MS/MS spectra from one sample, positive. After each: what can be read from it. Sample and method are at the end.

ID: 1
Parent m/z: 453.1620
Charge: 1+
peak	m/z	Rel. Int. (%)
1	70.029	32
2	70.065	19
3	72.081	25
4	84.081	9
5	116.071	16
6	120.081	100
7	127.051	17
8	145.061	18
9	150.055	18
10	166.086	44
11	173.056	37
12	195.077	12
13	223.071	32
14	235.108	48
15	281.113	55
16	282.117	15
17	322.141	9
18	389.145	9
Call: Ion C19H25N4O9+, likely [M+H]+ of C19H24N4O9; structure open. tR 1.7 min.
Ranked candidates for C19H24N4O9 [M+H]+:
  NC(CC(=O)O)C(=O)NCC(=O)NC(CC(=O)O)C(=O)NC(Cc1ccccc1)C(=O)O (in silico): 0.13
  NC(CC(=O)O)C(=O)NCC(=O)NC(CC(=O)NC(Cc1ccccc1)C(=O)O)C(=O)O (in silico): 0.03
  none of these: 0.84
Fragment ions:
  70.029 = C3H4NO+
  70.065 = C4H8N+
  72.081 = C4H10N+
  84.081 = C5H10N+
  116.071 = C5H10NO2+
  120.081 = C8H10N+
  127.051 = C5H7N2O2+
  145.061 = C5H9N2O3+
  150.055 = C8H8NO2+
  166.086 = C9H12NO2+
  173.056 = C6H9N2O4+
  195.077 = C9H11N2O3+
  223.071 = C10H11N2O4+
  235.108 = C12H15N2O3+
  281.113 = C13H17N2O5+
  322.141 = C15H20N3O5+
  389.145 = C18H21N4O6+ loss of CH2O2 + H2O

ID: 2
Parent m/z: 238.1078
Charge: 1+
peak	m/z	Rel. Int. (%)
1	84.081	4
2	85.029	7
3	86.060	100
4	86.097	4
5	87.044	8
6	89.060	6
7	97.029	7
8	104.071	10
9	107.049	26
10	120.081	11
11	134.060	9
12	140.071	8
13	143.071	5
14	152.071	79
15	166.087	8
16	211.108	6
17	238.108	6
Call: Ion C12H16NO4+, likely [M+H]+ of C12H15NO4; structure open. tR 1.7 min.
Ranked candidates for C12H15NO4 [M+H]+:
  4-[[2-(4-hydroxyphenyl)acetyl]amino]butanoic acid, O=C(O)CCCNC(=O)Cc1ccc(O)cc1 (in silico): 0.15
  none of these: 0.85
Fragment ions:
  84.081 = C5H10N+
  85.029 = C4H5O2+
  86.060 = C4H8NO+
  86.097 = C5H12N+
  87.044 = C4H7O2+
  89.060 = C4H9O2+
  97.029 = C5H5O2+
  104.071 = C4H10NO2+
  107.049 = C7H7O+
  120.081 = C8H10N+
  134.060 = C8H8NO+
  140.071 = C7H10NO2+ loss of C5H6O2
  143.071 = C7H11O3+ loss of C5H5NO
  152.071 = C8H10NO2+ loss of C4H6O2
  166.087 = C9H12NO2+ loss of C3H4O2
  238.108 = precursor

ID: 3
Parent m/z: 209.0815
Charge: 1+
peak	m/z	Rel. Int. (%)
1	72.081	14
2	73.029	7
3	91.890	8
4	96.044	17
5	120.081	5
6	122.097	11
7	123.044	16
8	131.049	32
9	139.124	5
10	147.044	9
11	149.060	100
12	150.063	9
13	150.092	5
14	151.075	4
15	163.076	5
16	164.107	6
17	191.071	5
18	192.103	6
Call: Ion formula C11H13O4+; adduct and structure open. tR 1.7 min.
Fragment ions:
  73.029 = C3H5O2+
  123.044 = C7H7O2+ loss of C4H6O2
  131.049 = C9H7O+ loss of C2H6O3
  147.044 = C9H7O2+ loss of C2H6O2
  149.060 = C9H9O2+ loss of C2H4O2
  151.075 = C9H11O2+ loss of C2H2O2
  163.076 = C10H11O2+ loss of CH2O2
  191.071 = C11H11O3+ loss of H2O

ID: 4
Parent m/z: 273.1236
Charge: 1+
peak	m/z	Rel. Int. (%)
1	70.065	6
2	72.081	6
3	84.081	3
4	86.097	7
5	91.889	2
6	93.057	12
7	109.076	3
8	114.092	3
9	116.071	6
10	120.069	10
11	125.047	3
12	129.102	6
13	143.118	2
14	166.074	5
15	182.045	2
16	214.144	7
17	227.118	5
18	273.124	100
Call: Ion formula C15H17N2O3+; adduct and structure open. tR 1.7 min.
Fragment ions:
  70.065 = C4H8N+
  72.081 = C4H10N+
  84.081 = C5H10N+
  86.097 = C5H12N+
  93.057 = C6H7N+•
  109.076 = C6H9N2+
  114.092 = C6H12NO+
  116.071 = C5H10NO2+
  120.069 = C7H8N2+•
  125.047 = C6H7NO2+•
  166.074 = C8H10N2O2+•
  227.118 = C14H15N2O+ loss of CH2O2
  273.124 = precursor

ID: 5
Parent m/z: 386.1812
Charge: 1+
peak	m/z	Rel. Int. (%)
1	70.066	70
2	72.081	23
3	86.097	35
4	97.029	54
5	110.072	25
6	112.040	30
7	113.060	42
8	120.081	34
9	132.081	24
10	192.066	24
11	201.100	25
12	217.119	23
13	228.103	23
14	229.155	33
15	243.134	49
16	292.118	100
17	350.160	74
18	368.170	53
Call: Tentative composition C18H28NO8+. tR 1.8 min.
Fragment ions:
  70.066 = C4H8N+
  72.081 = C4H10N+
  86.097 = C5H12N+
  97.029 = C5H5O2+
  112.040 = C5H6NO2+
  113.060 = C6H9O2+
  120.081 = C8H10N+
  132.081 = C9H10N+
  192.066 = C10H10NO3+
  292.118 = C15H18NO5+ loss of C3H10O3
  350.160 = C18H24NO6+ loss of 2 H2O
  368.170 = C18H26NO7+ loss of H2O

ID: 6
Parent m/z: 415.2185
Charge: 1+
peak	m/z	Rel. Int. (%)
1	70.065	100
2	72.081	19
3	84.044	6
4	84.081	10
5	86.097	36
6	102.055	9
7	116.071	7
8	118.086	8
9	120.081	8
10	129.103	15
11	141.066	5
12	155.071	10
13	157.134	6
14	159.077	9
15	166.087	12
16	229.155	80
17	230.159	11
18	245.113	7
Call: Ion C18H31N4O7+, likely [M+H]+ of C18H30N4O7; structure open. tR 1.8 min.
Fragment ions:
  70.065 = C4H8N+
  72.081 = C4H10N+
  84.044 = C4H6NO+
  84.081 = C5H10N+
  86.097 = C5H12N+
  102.055 = C4H8NO2+
  116.071 = C5H10NO2+
  118.086 = C5H12NO2+
  120.081 = C8H10N+
  129.103 = C6H13N2O+
  141.066 = C6H9N2O2+
  155.071 = C8H11O3+
  157.134 = C8H17N2O+
  159.077 = C6H11N2O3+
  166.087 = C9H12NO2+
  229.155 = C11H21N2O3+
  245.113 = C10H17N2O5+

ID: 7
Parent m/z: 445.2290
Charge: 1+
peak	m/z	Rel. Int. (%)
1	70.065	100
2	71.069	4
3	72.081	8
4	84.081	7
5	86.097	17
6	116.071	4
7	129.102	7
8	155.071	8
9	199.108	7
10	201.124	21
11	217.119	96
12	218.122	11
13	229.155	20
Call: Ion C19H33N4O8+, likely [M+H]+ of C19H32N4O8; structure open. Class: Polypeptides. tR 1.8 min.
Fragment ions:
  70.065 = C4H8N+
  72.081 = C4H10N+
  84.081 = C5H10N+
  86.097 = C5H12N+
  116.071 = C5H10NO2+
  129.102 = C6H13N2O+
  155.071 = C8H11O3+
  199.108 = C9H15N2O3+
  201.124 = C9H17N2O3+
  217.119 = C9H17N2O4+
  229.155 = C11H21N2O3+

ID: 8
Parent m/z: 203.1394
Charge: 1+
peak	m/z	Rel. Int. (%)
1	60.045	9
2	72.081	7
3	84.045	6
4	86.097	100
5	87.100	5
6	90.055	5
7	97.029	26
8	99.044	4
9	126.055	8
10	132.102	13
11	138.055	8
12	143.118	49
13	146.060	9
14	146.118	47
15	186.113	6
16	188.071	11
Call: Level 3: related to the [M+H]+ ion of Gly-Ile, CCC(C)C(NC(=O)CN)C(=O)O, with +CH2 (+14.0157 Da). Likely C9H18N2O3, observed as [M+H]+. The link is tentative. tR 1.9 min.
Fragment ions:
  60.045 = C2H6NO+
  72.081 = C4H10N+
  84.045 = C4H6NO+
  86.097 = C5H12N+
  126.055 = C6H8NO2+ loss of C3H11NO
  132.102 = C6H14NO2+ loss of C3H5NO
  143.118 = C7H15N2O+ loss of C2H4O2
  146.118 = C7H16NO2+ loss of C2H3NO

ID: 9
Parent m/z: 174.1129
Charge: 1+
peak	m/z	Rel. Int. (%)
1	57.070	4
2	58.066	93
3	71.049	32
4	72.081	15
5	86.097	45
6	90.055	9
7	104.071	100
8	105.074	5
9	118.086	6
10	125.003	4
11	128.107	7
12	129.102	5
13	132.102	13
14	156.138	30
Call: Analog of C4:0 N-Acyl Leucine (CCCC(=O)NC(CC(C)C)C(=O)O); mass difference -28.0313, -C2H4. Formula C8H15NO3, [M+H]+. The formula is firmer than the structure. tR 2.0 min.
Fragment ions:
  58.066 = C3H8N+
  71.049 = C4H7O+
  72.081 = C4H10N+
  86.097 = C5H12N+ loss of C3H4O3
  104.071 = C4H10NO2+ loss of C4H6O
  128.107 = C7H14NO+ loss of CH2O2
  132.102 = C6H14NO2+ loss of C2H2O

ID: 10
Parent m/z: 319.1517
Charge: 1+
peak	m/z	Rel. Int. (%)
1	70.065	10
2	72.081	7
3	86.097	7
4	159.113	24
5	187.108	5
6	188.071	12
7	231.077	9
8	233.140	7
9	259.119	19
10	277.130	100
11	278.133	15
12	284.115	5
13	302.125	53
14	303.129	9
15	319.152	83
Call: Tentative composition C14H19N6O3+. tR 2.0 min.
Fragment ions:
  70.065 = C4H8N+
  72.081 = C4H10N+
  86.097 = C5H12N+
  159.113 = C7H15N2O2+
  187.108 = C8H15N2O3+
  188.071 = C11H10NO2+
  231.077 = C12H11N2O3+ loss of C2H8N4
  233.140 = C12H17N4O+ loss of C2H2N2O2
  259.119 = C13H15N4O2+ loss of CH4N2O
  277.130 = C13H17N4O3+ loss of CH2N2
  284.115 = C14H14N5O2+ loss of H2O + NH3
  302.125 = C14H16N5O3+ loss of NH3
  319.152 = precursor

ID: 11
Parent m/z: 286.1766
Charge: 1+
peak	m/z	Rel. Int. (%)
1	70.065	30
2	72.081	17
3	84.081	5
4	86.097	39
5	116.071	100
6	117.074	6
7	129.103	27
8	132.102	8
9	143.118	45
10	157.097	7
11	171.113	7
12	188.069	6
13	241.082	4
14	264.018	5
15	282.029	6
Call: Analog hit: Leucylproline | CC(C)CC(N)C(=O)N1CCCC1C(=O)O | [M+H]+ | delta +57.0215 | +C2H3NO. That gives C13H23N3O4 ([M+H]+). The scaffold is a hypothesis. tR 2.0 min.
Fragment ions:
  70.065 = C4H8N+
  72.081 = C4H10N+
  84.081 = C5H10N+
  86.097 = C5H12N+
  116.071 = C5H10NO2+
  129.103 = C6H13N2O+
  132.102 = C6H14NO2+
  143.118 = C7H15N2O+

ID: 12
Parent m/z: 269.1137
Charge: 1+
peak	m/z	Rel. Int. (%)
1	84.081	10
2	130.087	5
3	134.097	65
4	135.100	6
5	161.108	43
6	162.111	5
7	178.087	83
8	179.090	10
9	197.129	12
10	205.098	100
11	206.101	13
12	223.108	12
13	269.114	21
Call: Ion formula C12H17N2O5+; adduct and structure open. Class: Carboxylic acids and derivatives. tR 2.1 min.
Fragment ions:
  84.081 = C5H10N+
  130.087 = C6H12NO2+
  134.097 = C9H12N+
  161.108 = C10H13N2+
  178.087 = C10H12NO2+ loss of C2H5NO3
  197.129 = C10H17N2O2+ loss of C2O3
  205.098 = C11H13N2O2+ loss of CH2O2 + H2O
  223.108 = C11H15N2O3+ loss of CH2O2
  269.114 = precursor

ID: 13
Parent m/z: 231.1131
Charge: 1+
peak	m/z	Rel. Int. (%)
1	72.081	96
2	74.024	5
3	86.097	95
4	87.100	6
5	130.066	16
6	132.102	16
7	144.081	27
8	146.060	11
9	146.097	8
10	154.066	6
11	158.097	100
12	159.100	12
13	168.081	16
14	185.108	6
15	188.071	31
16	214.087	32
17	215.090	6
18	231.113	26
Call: Ion formula C13H15N2O2+; adduct and structure open. tR 2.1 min.
Fragment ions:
  72.081 = C4H10N+
  74.024 = C2H4NO2+
  130.066 = C9H8N+
  144.081 = C10H10N+ loss of C3H5NO2
  146.060 = C9H8NO+ loss of C4H7NO
  146.097 = C10H12N+ loss of C3H3NO2
  154.066 = C11H8N+ loss of C2H7NO2
  158.097 = C11H12N+ loss of C2H3NO2
  168.081 = C12H10N+ loss of CH5NO2
  185.108 = C12H13N2+ loss of CH2O2
  188.071 = C11H10NO2+ loss of C2H5N
  214.087 = C13H12NO2+ loss of NH3
  231.113 = precursor

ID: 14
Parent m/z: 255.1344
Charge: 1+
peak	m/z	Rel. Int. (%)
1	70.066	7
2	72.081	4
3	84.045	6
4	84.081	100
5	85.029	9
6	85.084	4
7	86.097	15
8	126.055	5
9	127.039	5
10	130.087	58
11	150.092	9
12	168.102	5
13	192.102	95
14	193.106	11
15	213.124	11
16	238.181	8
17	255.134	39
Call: Ion C12H19N2O4+, likely [M+H]+ of C12H18N2O4; structure open. Class: Carboxylic acids and derivatives. tR 2.1 min.
Ranked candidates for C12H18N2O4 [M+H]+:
  Pyridosine, Cc1cc(=O)c(O)cn1CCCCC(N)C(=O)O: 0.27
  6-(2-acetyl-3-hydroxypyrrol-1-yl)-2-aminohexanoic acid, CC(=O)c1c(O)ccn1CCCCC(N)C(=O)O: 0.03
  none of these: 0.70
Fragment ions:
  70.066 = C4H8N+
  72.081 = C4H10N+
  84.045 = C4H6NO+
  84.081 = C5H10N+
  85.029 = C4H5O2+
  86.097 = C5H12N+
  126.055 = C6H8NO2+
  127.039 = C6H7O3+
  130.087 = C6H12NO2+
  150.092 = C9H12NO+
  168.102 = C9H14NO2+ loss of C3H5NO2
  192.102 = C11H14NO2+ loss of CH5NO2
  213.124 = C10H17N2O3+ loss of C2H2O
  255.134 = precursor

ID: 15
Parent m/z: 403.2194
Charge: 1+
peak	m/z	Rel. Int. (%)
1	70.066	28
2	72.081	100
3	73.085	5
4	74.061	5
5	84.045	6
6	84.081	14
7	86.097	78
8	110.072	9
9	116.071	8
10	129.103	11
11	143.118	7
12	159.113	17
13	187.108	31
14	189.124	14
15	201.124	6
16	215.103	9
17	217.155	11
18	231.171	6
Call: Ion C17H31N4O7+, likely [M+H]+ of C17H30N4O7; structure open. tR 2.2 min.
Fragment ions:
  70.066 = C4H8N+
  72.081 = C4H10N+
  74.061 = C3H8NO+
  84.045 = C4H6NO+
  84.081 = C5H10N+
  86.097 = C5H12N+
  110.072 = C5H8N3+
  116.071 = C5H10NO2+
  129.103 = C6H13N2O+
  143.118 = C7H15N2O+
  159.113 = C7H15N2O2+
  187.108 = C8H15N2O3+
  189.124 = C8H17N2O3+
  201.124 = C9H17N2O3+
  215.103 = C9H15N2O4+
  217.155 = C10H21N2O3+
  231.171 = C11H23N2O3+

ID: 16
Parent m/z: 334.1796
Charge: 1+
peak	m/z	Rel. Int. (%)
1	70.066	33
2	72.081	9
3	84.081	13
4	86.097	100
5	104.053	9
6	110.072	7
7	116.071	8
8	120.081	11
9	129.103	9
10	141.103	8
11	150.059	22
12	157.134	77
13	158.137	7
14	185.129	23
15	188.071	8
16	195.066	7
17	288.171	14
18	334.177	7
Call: Ion C14H28N3O4S+, likely [M+H]+ of C14H27N3O4S; structure open. tR 2.2 min.
Ranked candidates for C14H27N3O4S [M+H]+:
  Ala-Ile-Met, CCC(C)C(NC(=O)C(C)N)C(=O)NC(CCSC)C(=O)O: 0.30
  Ala-Leu-Met, CSCCC(NC(=O)C(CC(C)C)NC(=O)C(C)N)C(=O)O: 0.08
  none of these: 0.62
Fragment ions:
  70.066 = C4H8N+
  72.081 = C4H10N+
  84.081 = C5H10N+
  86.097 = C5H12N+
  104.053 = C4H10NS+
  110.072 = C5H8N3+
  116.071 = C5H10NO2+
  120.081 = C8H10N+
  129.103 = C6H13N2O+
  141.103 = C7H13N2O+
  150.059 = C5H12NO2S+
  157.134 = C8H17N2O+
  185.129 = C9H17N2O2+
  334.177 = precursor

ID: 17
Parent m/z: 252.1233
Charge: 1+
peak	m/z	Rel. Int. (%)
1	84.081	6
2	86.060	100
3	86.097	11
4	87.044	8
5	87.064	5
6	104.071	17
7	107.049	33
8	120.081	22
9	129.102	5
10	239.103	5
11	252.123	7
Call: Ion C13H18NO4+, likely [M+H]+ of C13H17NO4; structure open. tR 2.2 min.
Ranked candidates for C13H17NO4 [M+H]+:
  O=C(O)CCCNC(=O)CCc1ccc(O)cc1 (in silico): 0.21
  none of these: 0.79
Fragment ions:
  84.081 = C5H10N+
  86.060 = C4H8NO+
  86.097 = C5H12N+
  87.044 = C4H7O2+
  104.071 = C4H10NO2+
  107.049 = C7H7O+
  120.081 = C8H10N+
  252.123 = precursor

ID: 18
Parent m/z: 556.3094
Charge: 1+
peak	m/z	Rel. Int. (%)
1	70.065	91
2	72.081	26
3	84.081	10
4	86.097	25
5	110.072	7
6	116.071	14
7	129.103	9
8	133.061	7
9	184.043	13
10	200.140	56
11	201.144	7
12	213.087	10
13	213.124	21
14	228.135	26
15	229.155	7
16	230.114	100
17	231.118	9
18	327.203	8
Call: Ion C24H42N7O8+, likely [M+H]+ of C24H41N7O8; structure open. tR 2.2 min.
Ranked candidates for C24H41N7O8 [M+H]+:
  CCC(C)C(NC(=O)C(N)CC(N)=O)C(=O)NC(C(=O)N1CCCC1C(=O)NC(CC(N)=O)C(=O)O)C(C)C (in silico): 0.12
  CC(C)CC(NC(=O)C(N)CC(N)=O)C(=O)NC(C(=O)N1CCCC1C(=O)NC(CC(N)=O)C(=O)O)C(C)C (in silico): 0.03
  none of these: 0.85
Fragment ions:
  70.065 = C4H8N+
  72.081 = C4H10N+
  84.081 = C5H10N+
  86.097 = C5H12N+
  110.072 = C5H8N3+
  116.071 = C5H10NO2+
  129.103 = C6H13N2O+
  133.061 = C4H9N2O3+
  200.140 = C9H18N3O2+
  213.087 = C9H13N2O4+
  213.124 = C10H17N2O3+
  228.135 = C10H18N3O3+
  229.155 = C11H21N2O3+
  230.114 = C9H16N3O4+

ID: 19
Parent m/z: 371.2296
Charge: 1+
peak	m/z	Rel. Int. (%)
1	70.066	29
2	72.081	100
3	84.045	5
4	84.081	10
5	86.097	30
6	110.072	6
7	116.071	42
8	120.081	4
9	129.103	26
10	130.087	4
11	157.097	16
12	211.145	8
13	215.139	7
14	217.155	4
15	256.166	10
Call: Ion C17H31N4O5+, likely [M+H]+ of C17H30N4O5; structure open. Class: Polypeptides. tR 2.2 min.
Ranked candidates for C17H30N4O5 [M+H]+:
  CC(C)C(N)C(=O)NCC(=O)NC(C(=O)N1CCCC1C(=O)O)C(C)C (in silico): 0.16
  CC(C)C(NC(=O)CN)C(=O)NC(C(=O)N1CCCC1C(=O)O)C(C)C (in silico): 0.04
  none of these: 0.80
Fragment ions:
  70.066 = C4H8N+
  72.081 = C4H10N+
  84.045 = C4H6NO+
  84.081 = C5H10N+
  86.097 = C5H12N+
  110.072 = C5H8N3+
  116.071 = C5H10NO2+
  120.081 = C8H10N+
  129.103 = C6H13N2O+
  130.087 = C6H12NO2+
  157.097 = C7H13N2O2+
  211.145 = C11H19N2O2+
  215.139 = C10H19N2O3+
  217.155 = C10H21N2O3+
  256.166 = C12H22N3O3+

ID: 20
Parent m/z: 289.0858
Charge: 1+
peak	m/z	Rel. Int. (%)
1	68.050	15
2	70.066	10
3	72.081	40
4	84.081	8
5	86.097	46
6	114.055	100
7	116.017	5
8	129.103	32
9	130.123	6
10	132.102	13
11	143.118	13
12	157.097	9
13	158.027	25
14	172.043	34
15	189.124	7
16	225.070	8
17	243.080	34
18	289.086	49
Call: Ion formula C11H17N2O5S+; adduct and structure open. Class: Carboxylic acids and derivatives. tR 2.2 min.
Fragment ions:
  68.050 = C4H6N+
  70.066 = C4H8N+
  72.081 = C4H10N+
  84.081 = C5H10N+
  86.097 = C5H12N+
  114.055 = C5H8NO2+
  116.017 = C4H6NOS+
  129.103 = C6H13N2O+
  132.102 = C6H14NO2+
  143.118 = C7H15N2O+
  157.097 = C7H13N2O2+
  158.027 = C6H8NO2S+
  172.043 = C7H10NO2S+
  189.124 = C8H17N2O3+ loss of C3O2S
  225.070 = C10H13N2O2S+ loss of CH2O2 + H2O
  243.080 = C10H15N2O3S+ loss of CH2O2
  289.086 = precursor

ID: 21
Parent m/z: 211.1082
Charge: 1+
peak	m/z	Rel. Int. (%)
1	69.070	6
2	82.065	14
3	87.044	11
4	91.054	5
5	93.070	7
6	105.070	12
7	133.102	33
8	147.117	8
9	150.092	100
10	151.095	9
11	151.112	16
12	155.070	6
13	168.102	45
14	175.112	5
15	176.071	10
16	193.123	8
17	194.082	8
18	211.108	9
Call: Ion C10H15N2O3+, likely [M+H]+ of C10H14N2O3; structure open. tR 2.3 min.
Fragment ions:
  69.070 = C5H9+
  82.065 = C5H8N+
  87.044 = C4H7O2+
  91.054 = C7H7+
  93.070 = C7H9+
  105.070 = C8H9+
  150.092 = C9H12NO+ loss of CH3NO2
  155.070 = C8H11O3+ loss of C2H4N2
  168.102 = C9H14NO2+ loss of HNCO
  176.071 = C10H10NO2+ loss of H2O + NH3
  194.082 = C10H12NO3+ loss of NH3
  211.108 = precursor

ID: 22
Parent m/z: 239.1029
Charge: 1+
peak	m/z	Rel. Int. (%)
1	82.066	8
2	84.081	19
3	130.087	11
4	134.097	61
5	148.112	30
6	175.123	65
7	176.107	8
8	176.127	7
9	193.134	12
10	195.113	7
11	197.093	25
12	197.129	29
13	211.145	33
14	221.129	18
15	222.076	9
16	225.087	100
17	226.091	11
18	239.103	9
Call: Tentative composition C11H15N2O4+. tR 2.3 min.
Fragment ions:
  82.066 = C5H8N+
  84.081 = C5H10N+
  130.087 = C6H12NO2+
  134.097 = C9H12N+
  148.112 = C10H14N+ loss of CHNO4
  195.113 = C10H15N2O2+ loss of CO2
  197.093 = C9H13N2O3+ loss of C2H2O
  222.076 = C11H12NO4+ loss of NH3
  225.087 = C10H13N2O4+ loss of CH2
  239.103 = precursor

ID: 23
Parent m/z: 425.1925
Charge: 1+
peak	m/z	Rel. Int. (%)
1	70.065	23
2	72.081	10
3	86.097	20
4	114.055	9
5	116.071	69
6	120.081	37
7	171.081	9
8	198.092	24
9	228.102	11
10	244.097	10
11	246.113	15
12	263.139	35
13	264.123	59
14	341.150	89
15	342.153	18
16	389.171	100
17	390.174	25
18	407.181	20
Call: Ion C20H29N2O8+, likely [M+H]+ of C20H28N2O8; structure open. Class: Carboxylic acids and derivatives. tR 2.3 min.
Ranked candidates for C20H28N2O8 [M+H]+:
  O=C(CNC(Cc1ccccc1)C(=O)N1CCCC1C(=O)O)C(O)C(O)C(O)CO (in silico): 0.13
  O=C(O)C1CCCN1C(=O)C(Cc1ccccc1)NCC1(O)OC(CO)C(O)C1O (in silico): 0.04
  none of these: 0.83
Fragment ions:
  70.065 = C4H8N+
  72.081 = C4H10N+
  86.097 = C5H12N+
  114.055 = C5H8NO2+
  116.071 = C5H10NO2+
  120.081 = C8H10N+
  171.081 = C12H11O+
  198.092 = C13H12NO+
  228.102 = C14H14NO2+
  244.097 = C14H14NO3+
  246.113 = C14H16NO3+
  263.139 = C14H19N2O3+
  264.123 = C14H18NO4+
  341.150 = C19H21N2O4+ loss of CH8O4
  389.171 = C20H25N2O6+ loss of 2 H2O
  407.181 = C20H27N2O7+ loss of H2O

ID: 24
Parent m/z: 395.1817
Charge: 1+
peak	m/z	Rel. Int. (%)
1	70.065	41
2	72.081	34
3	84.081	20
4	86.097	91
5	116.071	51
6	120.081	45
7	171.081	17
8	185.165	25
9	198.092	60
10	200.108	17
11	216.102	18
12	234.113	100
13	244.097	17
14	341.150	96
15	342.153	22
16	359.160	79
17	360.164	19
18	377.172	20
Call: Ion formula C19H27N2O7+; adduct and structure open. Class: Carboxylic acids and derivatives. tR 2.3 min.
Fragment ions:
  70.065 = C4H8N+
  72.081 = C4H10N+
  84.081 = C5H10N+
  86.097 = C5H12N+
  116.071 = C5H10NO2+
  120.081 = C8H10N+
  171.081 = C12H11O+
  185.165 = C10H21N2O+
  198.092 = C13H12NO+
  200.108 = C13H14NO+
  216.102 = C13H14NO2+
  234.113 = C13H16NO3+
  244.097 = C14H14NO3+
  341.150 = C19H21N2O4+ loss of 3 H2O
  359.160 = C19H23N2O5+ loss of 2 H2O
  377.172 = C19H25N2O6+ loss of H2O

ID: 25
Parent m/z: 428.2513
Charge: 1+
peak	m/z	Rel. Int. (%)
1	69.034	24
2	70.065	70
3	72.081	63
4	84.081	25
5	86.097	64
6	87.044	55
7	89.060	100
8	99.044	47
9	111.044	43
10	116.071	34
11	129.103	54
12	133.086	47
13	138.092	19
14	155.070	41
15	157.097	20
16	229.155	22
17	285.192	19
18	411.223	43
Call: Ion formula C18H38NO10+; adduct and structure open. tR 2.3 min.
Fragment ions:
  69.034 = C4H5O+
  87.044 = C4H7O2+
  89.060 = C4H9O2+
  99.044 = C5H7O2+
  111.044 = C6H7O2+
  133.086 = C6H13O3+
  155.070 = C8H11O3+
  411.223 = C18H35O10+ loss of NH3

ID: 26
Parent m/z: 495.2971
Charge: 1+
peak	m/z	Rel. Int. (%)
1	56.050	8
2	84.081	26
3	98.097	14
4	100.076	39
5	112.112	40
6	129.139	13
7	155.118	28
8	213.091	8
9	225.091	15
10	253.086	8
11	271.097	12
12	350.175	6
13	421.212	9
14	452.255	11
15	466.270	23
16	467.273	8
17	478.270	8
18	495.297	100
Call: Ion C28H39N4O4+, likely [M+H]+ of C28H38N4O4; structure open. tR 2.3 min.
Ranked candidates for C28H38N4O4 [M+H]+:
  O=C1CC2NCCCNCCCCN(CCCN1)C(=O)CCc1ccc(O)c(c1)Oc1ccc2cc1 (in silico): 0.17
  O=C1CC2NCCCNCCCCN(CCCN1)C(=O)C(Cc1ccc(O)cc1)c1cc2ccc1O (in silico): 0.03
  none of these: 0.80
Fragment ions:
  56.050 = C3H6N+
  84.081 = C5H10N+
  98.097 = C6H12N+
  100.076 = C5H10NO+
  112.112 = C7H14N+
  129.139 = C7H17N2+
  155.118 = C8H15N2O+
  213.091 = C14H13O2+
  225.091 = C15H13O2+
  253.086 = C16H13O3+
  271.097 = C16H15O4+
  350.175 = C22H24NO3+
  421.212 = C25H29N2O4+ loss of C3H10N2
  452.255 = C26H34N3O4+ loss of C2H5N
  466.270 = C27H36N3O4+ loss of CH3N
  478.270 = C28H36N3O4+ loss of NH3
  495.297 = precursor

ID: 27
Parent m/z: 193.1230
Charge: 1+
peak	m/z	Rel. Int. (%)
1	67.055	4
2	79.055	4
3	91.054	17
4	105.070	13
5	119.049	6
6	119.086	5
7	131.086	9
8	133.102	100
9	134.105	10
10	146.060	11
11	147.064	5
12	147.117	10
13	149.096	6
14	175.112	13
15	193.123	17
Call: Ion formula C12H17O2+; adduct and structure open. tR 2.4 min.
Fragment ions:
  67.055 = C5H7+
  79.055 = C6H7+
  91.054 = C7H7+
  105.070 = C8H9+ loss of C4H8O2
  119.049 = C8H7O+ loss of C4H10O
  119.086 = C9H11+ loss of C3H6O2
  131.086 = C10H11+ loss of C2H6O2
  133.102 = C10H13+ loss of C2H4O2
  147.117 = C11H15+ loss of CH2O2
  149.096 = C10H13O+ loss of C2H4O
  175.112 = C12H15O+ loss of H2O
  193.123 = precursor

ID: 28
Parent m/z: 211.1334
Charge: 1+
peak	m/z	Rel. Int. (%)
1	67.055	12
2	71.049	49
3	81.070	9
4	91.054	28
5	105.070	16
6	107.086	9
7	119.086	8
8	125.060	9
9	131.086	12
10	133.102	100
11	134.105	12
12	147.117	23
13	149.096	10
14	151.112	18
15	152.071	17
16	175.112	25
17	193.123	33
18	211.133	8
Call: Ion C12H19O3+, likely [M+H]+ of C12H18O3; structure open. tR 2.4 min.
Ranked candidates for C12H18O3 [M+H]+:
  Jasmonic acid, CCC=CCC1C(=O)CCC1CC(=O)O: 0.39
  none of these: 0.61
Fragment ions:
  67.055 = C5H7+
  71.049 = C4H7O+
  81.070 = C6H9+
  91.054 = C7H7+
  105.070 = C8H9+
  107.086 = C8H11+
  119.086 = C9H11+ loss of C3H8O3
  125.060 = C7H9O2+ loss of C5H10O
  131.086 = C10H11+ loss of C2H8O3
  133.102 = C10H13+ loss of C2H6O3
  147.117 = C11H15+ loss of CH2O2 + H2O
  149.096 = C10H13O+ loss of C2H6O2
  151.112 = C10H15O+ loss of C2H4O2
  175.112 = C12H15O+ loss of 2 H2O
  193.123 = C12H17O2+ loss of H2O
  211.133 = precursor

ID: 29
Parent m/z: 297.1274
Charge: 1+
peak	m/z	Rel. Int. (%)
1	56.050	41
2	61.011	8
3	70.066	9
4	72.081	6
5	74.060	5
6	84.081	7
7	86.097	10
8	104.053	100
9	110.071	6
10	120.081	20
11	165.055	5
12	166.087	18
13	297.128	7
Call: [M+H]+, C14H20N2O3S, CSCCC(N)C(=O)NC(Cc1ccccc1)C(=O)O, H-Met-Phe-OH [level 2]. Compound class: Carboxylic acids and derivatives. tR 2.4 min.
Fragment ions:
  56.050 = C3H6N+
  61.011 = C2H5S+
  70.066 = C4H8N+
  72.081 = C4H10N+
  74.060 = C3H8NO+
  84.081 = C5H10N+
  86.097 = C5H12N+
  104.053 = C4H10NS+ (piece *C(N)CCSC)
  120.081 = C8H10N+ phenylalanine immonium
  166.087 = C9H12NO2+ (piece *NC(Cc1ccccc1)C(=O)O)
  297.128 = precursor

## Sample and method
Organism: Homo sapiens
Mass spectrometer: Q Exactive
Study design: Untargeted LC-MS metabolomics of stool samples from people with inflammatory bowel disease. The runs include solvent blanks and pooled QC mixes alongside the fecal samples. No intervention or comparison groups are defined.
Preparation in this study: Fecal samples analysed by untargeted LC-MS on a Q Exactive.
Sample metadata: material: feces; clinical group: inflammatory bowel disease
Study: IBD Stool Samples Metabolomics
Tags: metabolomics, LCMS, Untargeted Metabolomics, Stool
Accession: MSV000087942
